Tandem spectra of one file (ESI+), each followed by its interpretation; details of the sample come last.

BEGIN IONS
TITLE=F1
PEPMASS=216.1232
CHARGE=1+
83.0493 55 C5H7O+
98.0602 60 C5H8NO+
110.0602 77 C6H8NO+
111.0440 41 C6H7O2+
112.0758 345 C6H10NO+
114.0553 51 C5H8NO2+
124.0758 44 C7H10NO+ (C3H8O3 lost)
125.0599 71 C7H9O2+ (C3H9NO2 lost)
130.0864 273 C6H12NO2+ (C4H6O2 lost)
140.0702 45 C7H10NO2+ (C3H8O2 lost)
142.0499 51 C6H8NO3+ (C4H10O lost)
142.0864 77 C7H12NO2+ (C3H6O2 lost)
152.0706 74 C8H10NO2+ (C2H8O2 lost)
154.1229 82 C9H16NO+ (CH2O3 lost)
156.0656 116 C7H10NO3+ (C3H8O lost)
156.1018 52 C8H14NO2+ (C2H4O2 lost)
170.0820 42 C8H12NO3+ (C2H6O lost)
180.1021 83 C10H14NO2+ (2 H2O lost)
181.0857 42 C10H13O3+ (H2O + NH3 lost)
198.0754 53
198.1125 153 C10H16NO3+ (H2O lost)
216.1232 999 C10H18NO4+ (precursor)
END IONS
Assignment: Likely formula C10H17NO4 ([M+H]+, ion C10H18NO4+). Estimated probability 0.88. RT 1.8 min.

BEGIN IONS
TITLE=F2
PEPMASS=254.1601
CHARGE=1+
75.0444 57 C3H7O2+
83.0494 142 C5H7O+
85.0286 56 C4H5O2+
85.0651 138 C5H9O+
87.0443 190 C4H7O2+
89.0599 699 C4H9O2+
95.0493 88 C6H7O+
99.0442 100 C5H7O2+
107.0704 999 C4H11O3+
111.0442 86 C6H7O2+
113.0598 530 C6H9O2+
127.0391 76 C6H7O3+
131.0704 238 C6H11O3+
149.0236 531
155.0340 114
163.0970 88 C7H15O4+ (C3H9NO2 lost)
169.0499 87
187.0607 57
209.1024 113 C8H17O6+ (C2H7N lost)
236.0914 129
236.1275 88
236.1633 62
END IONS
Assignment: Likely formula C10H20O6 ([M+NH4]+, ion C10H24NO6+). Likely class: Organooxygen compounds. Estimated probability 1.00. RT 1.9 min.

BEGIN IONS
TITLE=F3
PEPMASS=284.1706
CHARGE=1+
75.0444 156 C3H7O2+
83.0493 371 C5H7O+
85.0286 429 C4H5O2+
85.0650 125 C5H9O+
87.0442 999 C4H7O2+
89.0599 713 C4H9O2+
97.0286 162 C5H5O2+
99.0442 529 C5H7O2+
101.0235 98 C4H5O3+
101.0599 149 C5H9O2+
107.0704 839 C4H11O3+
111.0442 307 C6H7O2+
115.0391 145 C5H7O3+
115.0756 253 C6H11O2+
125.0599 214 C7H9O2+
129.0547 359 C6H9O3+
143.0340 292 C6H7O4+
143.0705 417 C7H11O3+
161.0810 311
199.0965 102 C10H15O4+ (CH11NO3 lost)
239.1504 125
266.1032 124
END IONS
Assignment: Likely formula C11H22O7 ([M+NH4]+, ion C11H26NO7+). Estimated probability 0.98. RT 1.6 min.

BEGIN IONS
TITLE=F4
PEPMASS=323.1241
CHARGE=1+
85.0288 98 C4H5O2+
87.0442 62 C4H7O2+
95.0493 57 C6H7O+
97.0285 52 C5H5O2+
99.0443 55 C5H7O2+
101.0598 69 C5H9O2+
110.0603 58 C6H8NO+
111.0441 77 C6H7O2+
125.0601 54 C7H9O2+
127.0390 56 C6H7O3+
138.0552 52 C7H8NO2+
163.0758 60 C10H11O2+
259.1063 79 C11H17NO6+•
261.1241 73 C14H17N2O3+ (CH2O3 lost)
277.1187 139 C14H17N2O4+ (CH2O2 lost)
287.1015 78
291.0984 80 C14H15N2O5+ (CH4O lost)
305.1133 372 C15H17N2O5+ (H2O lost)
305.1485 154
306.0954 81
306.1393 51
323.1245 999 C15H19N2O6+ (precursor)
END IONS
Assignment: The ion is C15H19N2O6+. Estimated probability 0.96. RT 1.6 min.

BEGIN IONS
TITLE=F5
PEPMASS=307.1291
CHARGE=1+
83.0492 38 C5H7O+
85.0286 89 C4H5O2+
85.0650 27 C5H9O+
87.0442 38 C4H7O2+
95.0492 32 C6H7O+
99.0442 33 C5H7O2+
111.0444 40 C6H7O2+
126.0550 42 C6H8NO2+
153.0551 25 C8H9O3+
157.1017 27 C12H13+
168.0654 49 C8H10NO3+
171.1174 24 C13H15+
173.0965 35 C12H13O+
244.1183 26
245.1303 49
261.1229 45 C14H17N2O3+ (CH2O2 lost)
262.1297 45
263.1399 32 C14H19N2O3+ (CO2 lost)
289.1182 164 C15H17N2O4+ (H2O lost)
289.1532 48
290.1040 30
307.1301 999 C15H19N2O5+ (precursor)
END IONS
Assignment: The ion is C15H19N2O5+. Estimated probability 0.99. RT 1.6 min.

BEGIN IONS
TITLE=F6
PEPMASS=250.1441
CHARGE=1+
84.0447 26 C4H6NO+
98.0601 29 C5H8NO+
111.0442 50 C6H7O2+
115.0755 25 C6H11O2+
126.0550 59 C6H8NO2+
129.0546 23 C6H9O3+
140.0702 35 C7H10NO2+
141.0547 29 C7H9O3+
143.0705 64 C7H11O3+
154.0867 34 C8H12NO2+ (C6H8O lost)
158.0815 22 C7H12NO3+ (C7H8 lost)
161.0809 61
168.0660 28 C8H10NO3+ (C6H10 lost)
176.1066 24 C11H14NO+ (C3H6O2 lost)
182.0811 42 C9H12NO3+ (C5H8 lost)
190.1223 23 C12H16NO+ (C2H4O2 lost)
200.0921 43
204.1020 38 C12H14NO2+ (C2H6O lost)
218.1032 28
232.0965 54
232.1341 71 C14H18NO2+ (H2O lost)
250.1445 999 C14H20NO3+ (precursor)
END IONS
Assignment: The ion is C14H20NO3+. Estimated probability 1.00. RT 1.7 min.

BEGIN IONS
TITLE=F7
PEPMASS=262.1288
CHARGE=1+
83.0493 115 C5H7O+
110.0605 106 C6H8NO+
111.0440 111 C6H7O2+
125.0599 182 C7H9O2+
126.0550 999 C6H8NO2+
126.0914 128 C7H12NO+
128.0703 185 C6H10NO2+
142.0501 204 C6H8NO3+
144.0659 118 C6H10NO3+
152.0711 164 C8H10NO2+
153.0551 150 C8H9O3+
158.0818 113 C7H12NO3+
168.0656 474 C8H10NO3+ (C3H10O3 lost)
170.0815 186 C8H12NO3+ (C3H8O3 lost)
184.0976 101 C9H14NO3+ (C2H6O3 lost)
188.0924 117 C8H14NO4+ (C3H6O2 lost)
202.1080 212 C9H16NO4+ (C2H4O2 lost)
212.0921 201 C10H14NO4+ (CH6O2 lost)
220.1182 367 C9H18NO5+ (C2H2O lost)
230.1020 129 C10H16NO5+ (CH4O lost)
244.1173 115 C11H18NO5+ (H2O lost)
244.1391 148
END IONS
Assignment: The ion is C11H20NO6+. Estimated probability 1.00. RT 1.6 min.

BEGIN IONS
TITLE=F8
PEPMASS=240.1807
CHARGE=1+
81.0345 53 C5H5O+
85.0287 67 C4H5O2+
87.0443 93 C4H7O2+
89.0599 594 C4H9O2+
97.0286 49 C5H5O2+
99.0442 428 C5H7O2+
107.0705 80 C4H11O3+
111.0442 58 C6H7O2+
117.0548 99 C5H9O3+
127.0391 119
133.0861 322
141.0548 79
151.0967 59 C6H15O4+ (C4H11NO lost)
155.0338 50
159.0655 112
173.0811 84
177.1126 67 C8H17O4+ (C2H9NO lost)
194.0813 41
195.1230 999 C8H19O5+ (C2H7N lost)
222.0762 58
222.1104 49
222.1477 39
END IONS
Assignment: Likely formula C10H22O5 ([M+NH4]+, ion C10H26NO5+). Estimated probability 0.91. RT 1.6 min.

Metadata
Source given for the study: environmental samples
MS platform: Q Exactive
Study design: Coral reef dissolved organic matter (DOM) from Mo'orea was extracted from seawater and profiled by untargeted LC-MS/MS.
Method: Q Exactive LC-MS/MS, PPL extract
Material: seawater DOM (PPL extract)
Setting: coral reef, Mo'orea
Title: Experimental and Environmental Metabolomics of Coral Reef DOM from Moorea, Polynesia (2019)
